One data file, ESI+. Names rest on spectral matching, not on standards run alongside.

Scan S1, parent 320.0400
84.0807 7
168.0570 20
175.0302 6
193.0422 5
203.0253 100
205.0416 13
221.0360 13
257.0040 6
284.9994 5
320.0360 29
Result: No confident match or formula. Retention time: 0.7 min.

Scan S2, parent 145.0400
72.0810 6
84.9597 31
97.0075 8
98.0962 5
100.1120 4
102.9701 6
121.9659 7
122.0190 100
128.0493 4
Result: Unknown. Retention time: 0.8 min.

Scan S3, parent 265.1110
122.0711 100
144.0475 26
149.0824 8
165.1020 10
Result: Ion formula C12H17N4OS+; adduct and structure open. Likely class: Diazines. (p = 1.00). Retention time: 0.8 min.
Assigned peaks: 165.1020: C9H13N2O+ (loss of C3H4N2S) | 149.0824: C7H9N4+ (loss of C5H8OS) | 144.0475: C6H10NOS+ (loss of C6H7N3) | 122.0711: C6H8N3+ (loss of C6H9NOS)

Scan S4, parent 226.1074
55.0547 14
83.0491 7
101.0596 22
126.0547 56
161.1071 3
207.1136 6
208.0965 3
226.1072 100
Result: Ion C11H16NO4+, likely [M+H]+ of C11H15NO4; structure open. (p = 0.94). Retention time: 0.9 min.
Assigned peaks: 226.1072: C11H16NO4+ (precursor) | 208.0965: C11H14NO3+ (loss of H2O) | 126.0547: C6H8NO2+ (loss of C5H8O2) | 101.0596: C5H9O2+ (loss of C6H7NO2) | 83.0491: C5H7O+ (loss of C6H9NO3) | 55.0547: C4H7+ (loss of C7H9NO4)
Chance of each structure for C11H15NO4 [M+H]+: 5-(3-hydroxy-2-methyl-4-oxo-1-pyridinyl)pentanoic acid, Cc1c(O)c(=O)ccn1CCCCC(=O)O, p=17% | Cc1cc(O)cc(=O)n1CCCCC(=O)O (in silico), p=6% | none of these, p=77%

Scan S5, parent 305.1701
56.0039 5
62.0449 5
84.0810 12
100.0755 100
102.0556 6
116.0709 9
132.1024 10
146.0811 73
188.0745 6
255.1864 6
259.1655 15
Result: Ion C13H25N2O6+, likely [M+H]+ of C13H24N2O6; structure open. Likely class: Carboxylic acids and derivatives. (p = 0.97). Retention time: 1.0 min.
Assigned peaks: 259.1655: C12H23N2O4+ (loss of CH2O2) | 146.0811: C6H12NO3+ (loss of C7H13NO3) | 132.1024: C6H14NO2+ (loss of C7H11NO4) | 116.0709: C5H10NO2+ (loss of C8H15NO4) | 102.0556: C4H8NO2+ | 100.0755: C5H10NO+ | 84.0810: C5H10N+
Chance of each structure for C13H24N2O6 [M+H]+: CCC(C)C(NC(=O)C(NC(C)C(=O)O)C(C)O)C(=O)O (in silico), p=5% | CCC(C)C(NC(=O)C(C)NC(C(=O)O)C(C)O)C(=O)O (in silico), p=5% | none of these, p=90%

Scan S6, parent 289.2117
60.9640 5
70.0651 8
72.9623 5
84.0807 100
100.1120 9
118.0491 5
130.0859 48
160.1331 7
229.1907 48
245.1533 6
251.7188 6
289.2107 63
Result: Ion C14H29N2O4+, likely [M+H]+ of C14H28N2O4; structure open. Likely class: Carboxylic acids and derivatives. (p = 0.95). Retention time: 1.1 min.
Assigned peaks: 289.2107: C14H29N2O4+ (precursor) | 229.1907: C12H25N2O2+ (loss of C2H4O2) | 160.1331: C8H18NO2+ (loss of C6H11NO2) | 130.0859: C6H12NO2+ (loss of C8H17NO2) | 118.0491: C4H8NO3+ (loss of C10H21NO) | 100.1120: C6H14N+ (loss of C8H15NO4) | 84.0807: C5H10N+ | 70.0651: C4H8N+

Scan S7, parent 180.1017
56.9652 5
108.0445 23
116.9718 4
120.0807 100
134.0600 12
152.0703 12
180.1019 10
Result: Ion C10H14NO2+, likely [M+H]+ of C10H13NO2; structure open. (p = 0.95). Retention time: 1.3 min.
Assigned peaks: 180.1019: C10H14NO2+ (precursor) | 152.0703: C8H10NO2+ (loss of C2H4) | 134.0600: C8H8NO+ (loss of C2H6O) | 120.0807: C8H10N+ (loss of C2H4O2) | 108.0445: C6H6NO+ (loss of C4H8O)
Chance of each structure for C10H13NO2 [M+H]+: N-[4-(2-hydroxyethyl)phenyl]acetamide, CC(=O)Nc1ccc(CCO)cc1, p=6% | Methyl l-phenylalaninate, COC(=O)C(N)Cc1ccccc1, p=4% | none of these, p=90%

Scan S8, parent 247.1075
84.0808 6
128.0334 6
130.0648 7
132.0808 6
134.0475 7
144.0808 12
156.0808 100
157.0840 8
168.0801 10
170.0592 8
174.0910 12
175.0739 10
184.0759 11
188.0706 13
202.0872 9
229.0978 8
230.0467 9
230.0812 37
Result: Ion C13H15N2O3+, likely [M+H]+ of C13H14N2O3; structure open. (p = 0.97). Retention time: 1.5 min.
Assigned peaks: 230.0812: C13H12NO3+ (loss of NH3) | 229.0978: C13H13N2O2+ (loss of H2O) | 188.0706: C11H10NO2+ (loss of C2H5NO) | 184.0759: C12H10NO+ (loss of CH5NO2) | 174.0910: C11H12NO+ (loss of C2H3NO2) | 170.0592: C11H8NO+ (loss of C2H7NO2) | 168.0801: C12H10N+ (loss of CH5NO3) | 156.0808: C11H10N+ (loss of C2H5NO3) | 144.0808: C10H10N+ (loss of C3H5NO3) | 132.0808: C9H10N+ (loss of C4H5NO3) | 130.0648: C9H8N+ (loss of C4H7NO3) | 128.0334: C5H6NO3+ (loss of C8H9N) | 84.0808: C5H10N+ (loss of C8H5NO3)
Chance of each structure for C13H14N2O3 [M+H]+: O=C(O)C1Cc2c([nH]c3ccccc23)C(CO)N1, p=36% | N-Acetyltryptophan, CC(=O)NC(Cc1c[nH]c2ccccc12)C(=O)O, p=4% | none of these, p=60%

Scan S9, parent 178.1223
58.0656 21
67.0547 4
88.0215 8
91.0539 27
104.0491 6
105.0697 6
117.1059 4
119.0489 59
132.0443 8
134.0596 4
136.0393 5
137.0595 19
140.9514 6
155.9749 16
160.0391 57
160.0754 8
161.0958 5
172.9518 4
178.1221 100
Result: Ion C11H16NO+, likely [M+H]+ of C11H15NO; structure open. (p = 0.94). Retention time: 1.9 min.
Assigned peaks: 178.1221: C11H16NO+ (precursor) | 161.0958: C11H13O+ (loss of NH3) | 134.0596: C8H8NO+ (loss of C3H8) | 119.0489: C8H7O+ (loss of C3H9N) | 105.0697: C8H9+ (loss of C3H7NO) | 104.0491: C7H6N+ (loss of C4H10O) | 91.0539: C7H7+ (loss of C4H9NO) | 67.0547: C5H7+ (loss of C6H9NO) | 58.0656: C3H8N+ (loss of C8H8O)

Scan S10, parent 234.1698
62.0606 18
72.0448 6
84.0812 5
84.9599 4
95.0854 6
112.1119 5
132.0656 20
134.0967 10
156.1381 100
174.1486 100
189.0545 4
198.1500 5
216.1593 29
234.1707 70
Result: Ion C11H24NO4+, likely [M+H]+ of C11H23NO4; structure open. (p = 0.99). Retention time: 1.9 min.
Assigned peaks: 234.1707: C11H24NO4+ (precursor) | 216.1593: C11H22NO3+ (loss of H2O) | 174.1486: C9H20NO2+ (loss of C2H4O2) | 156.1381: C9H18NO+ (loss of C2H6O3) | 134.0967: C9H12N+ (loss of C2H12O4) | 132.0656: C5H10NO3+ (loss of C6H14O) | 112.1119: C7H14N+ (loss of C4H10O4) | 95.0854: C7H11+ (loss of C4H13NO4) | 84.0812: C5H10N+ (loss of C6H14O4) | 72.0448: C3H6NO+ (loss of C8H18O3) | 62.0606: C2H8NO+ (loss of C9H16O3)
Chance of each structure for C11H23NO4 [M+H]+: CCCCCC(O)C(CC(=O)O)NCCO (in silico), p=10% | none of these, p=90%

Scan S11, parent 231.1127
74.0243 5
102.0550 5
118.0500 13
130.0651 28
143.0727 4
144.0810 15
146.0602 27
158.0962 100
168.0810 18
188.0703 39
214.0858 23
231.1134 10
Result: Level 2: Tetrahydroharman-3-carboxylic acid | C13H14N2O2 | [M+H]+ | C1(C)NC(C(=O)O)Cc2c1[nH]c1ccccc21. (Harmala alkaloids). Retention time: 1.9 min.
Assigned peaks: 231.1134: C13H15N2O2+ (precursor) | 214.0858: C13H12NO2+ (loss of NH3) | 188.0703: C11H10NO2+ (loss of C2H5N) | 168.0810: C12H10N+ (loss of CH5NO2) | 158.0962: C11H12N+ (loss of C2H3NO2) | 146.0602: C9H8NO+ (loss of C4H7NO) | 144.0810: C10H10N+ (loss of C3H5NO2) | 130.0651: C9H8N+ indolylmethyl (quinolinium) | 102.0550: C4H8NO2+ (loss of C9H7N) | 74.0243: C2H4NO2+ (loss of C11H11N)

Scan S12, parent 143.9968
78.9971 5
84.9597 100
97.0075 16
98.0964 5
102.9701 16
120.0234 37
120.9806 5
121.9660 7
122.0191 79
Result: No annotation. Retention time: 2.1 min.

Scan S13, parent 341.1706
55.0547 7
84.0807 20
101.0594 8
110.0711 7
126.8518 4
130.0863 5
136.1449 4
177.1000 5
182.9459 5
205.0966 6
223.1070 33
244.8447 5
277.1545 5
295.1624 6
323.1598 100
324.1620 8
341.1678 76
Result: Not annotated. Retention time: 2.1 min.

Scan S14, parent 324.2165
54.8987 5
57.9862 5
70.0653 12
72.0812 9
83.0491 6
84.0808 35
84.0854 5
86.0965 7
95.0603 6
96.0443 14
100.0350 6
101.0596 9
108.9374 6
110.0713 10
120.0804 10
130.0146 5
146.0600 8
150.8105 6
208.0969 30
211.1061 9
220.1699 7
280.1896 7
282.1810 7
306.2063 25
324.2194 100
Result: Not annotated. Retention time: 2.2 min.

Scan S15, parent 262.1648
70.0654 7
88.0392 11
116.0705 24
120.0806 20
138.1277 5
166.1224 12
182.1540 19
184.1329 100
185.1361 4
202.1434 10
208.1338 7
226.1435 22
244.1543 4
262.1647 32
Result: Ion formula C12H24NO5+; adduct and structure open. (p = 1.00). Retention time: 2.2 min.
Assigned peaks: 262.1647: C12H24NO5+ (precursor) | 244.1543: C12H22NO4+ (loss of H2O) | 226.1435: C12H20NO3+ (loss of 2 H2O) | 208.1338: C12H18NO2+ (loss of 3 H2O) | 202.1434: C10H20NO3+ (loss of C2H4O2) | 184.1329: C10H18NO2+ (loss of C2H6O3) | 182.1540: C11H20NO+ (loss of CH4O4) | 166.1224: C10H16NO+ (loss of C2H8O4) | 138.1277: C9H16N+ (loss of C3H8O5) | 120.0806: C8H10N+ (loss of C4H14O5) | 116.0705: C5H10NO2+ (loss of C7H14O3) | 88.0392: C3H6NO2+ (loss of C9H18O3) | 70.0654: C4H8N+ (loss of C8H16O5)

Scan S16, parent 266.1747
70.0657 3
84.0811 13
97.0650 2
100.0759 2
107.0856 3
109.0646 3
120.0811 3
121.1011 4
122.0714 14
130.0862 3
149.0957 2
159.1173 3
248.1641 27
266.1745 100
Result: Ion formula C15H24NO3+; adduct and structure open. (p = 0.99). Retention time: 2.2 min.
Assigned peaks: 266.1745: C15H24NO3+ (precursor) | 248.1641: C15H22NO2+ (loss of H2O) | 159.1173: C12H15+ (loss of C3H9NO3) | 149.0957: C10H13O+ (loss of C5H11NO2) | 130.0862: C6H12NO2+ (loss of C9H12O) | 121.1011: C9H13+ (loss of C6H11NO3) | 120.0811: C8H10N+ (loss of C7H14O3) | 109.0646: C7H9O+ (loss of C8H15NO2) | 107.0856: C8H11+ (loss of C7H13NO3) | 100.0759: C5H10NO+ (loss of C10H14O2) | 97.0650: C6H9O+ (loss of C9H15NO2) | 84.0811: C5H10N+ (loss of C10H14O3) | 70.0657: C4H8N+ (loss of C11H16O3)

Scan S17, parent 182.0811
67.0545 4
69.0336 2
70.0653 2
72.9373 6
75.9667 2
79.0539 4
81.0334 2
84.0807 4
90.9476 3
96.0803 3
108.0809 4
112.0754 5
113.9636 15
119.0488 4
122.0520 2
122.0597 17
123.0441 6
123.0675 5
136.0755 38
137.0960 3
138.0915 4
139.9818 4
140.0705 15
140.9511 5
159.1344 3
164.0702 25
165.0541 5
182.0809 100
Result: Ion formula C9H12NO3+; adduct and structure open. (p = 1.00). Retention time: 2.2 min.
Assigned peaks: 182.0809: C9H12NO3+ (precursor) | 165.0541: C9H9O3+ (loss of NH3) | 164.0702: C9H10NO2+ (loss of H2O) | 140.0705: C7H10NO2+ (loss of C2H2O) | 138.0915: C8H12NO+ (loss of CO2) | 136.0755: C8H10NO+ (loss of CH2O2) | 123.0675: C7H9NO+• | 123.0441: C7H7O2+ (loss of C2H5NO) | 122.0597: C7H8NO+ (loss of C2H4O2) | 119.0488: C8H7O+ (loss of CH5NO2) | 112.0754: C6H10NO+ (loss of C3H2O2) | 108.0809: C7H10N+ (loss of C2H2O3) | 96.0803: C6H10N+ (loss of C3H2O3) | 84.0807: C5H10N+ (loss of C4H2O3) | 81.0334: C5H5O+ (loss of C4H7NO2) | 79.0539: C6H7+ (loss of C3H5NO3) | 70.0653: C4H8N+ (loss of C5H4O3) | 69.0336: C4H5O+ (loss of C5H7NO2) | 67.0545: C5H7+ (loss of C4H5NO3)

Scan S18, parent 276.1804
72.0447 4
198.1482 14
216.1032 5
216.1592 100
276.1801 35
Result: Ion C13H26NO5+, likely [M+H]+ of C13H25NO5; structure open. (p = 0.96). Retention time: 2.2 min.
Assigned peaks: 276.1801: C13H26NO5+ (precursor) | 216.1592: C11H22NO3+ (loss of C2H4O2) | 198.1482: C11H20NO2+ (loss of C2H6O3) | 72.0447: C3H6NO+

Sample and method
Species: Mus musculus
Mass spectrometer: Q Exactive
Sample metadata: time: surgery; extract: methanol-water (1:1); latitude and longitude as deposited: 42.06 N, 87.67 W; material: stool; strain: C57BL/6N; sleep: sleep deprivation; treatment: BBS (control); method: C18 reverse phase, positive mode, Q Exactive
Study: ONR Primary - Stool
Repository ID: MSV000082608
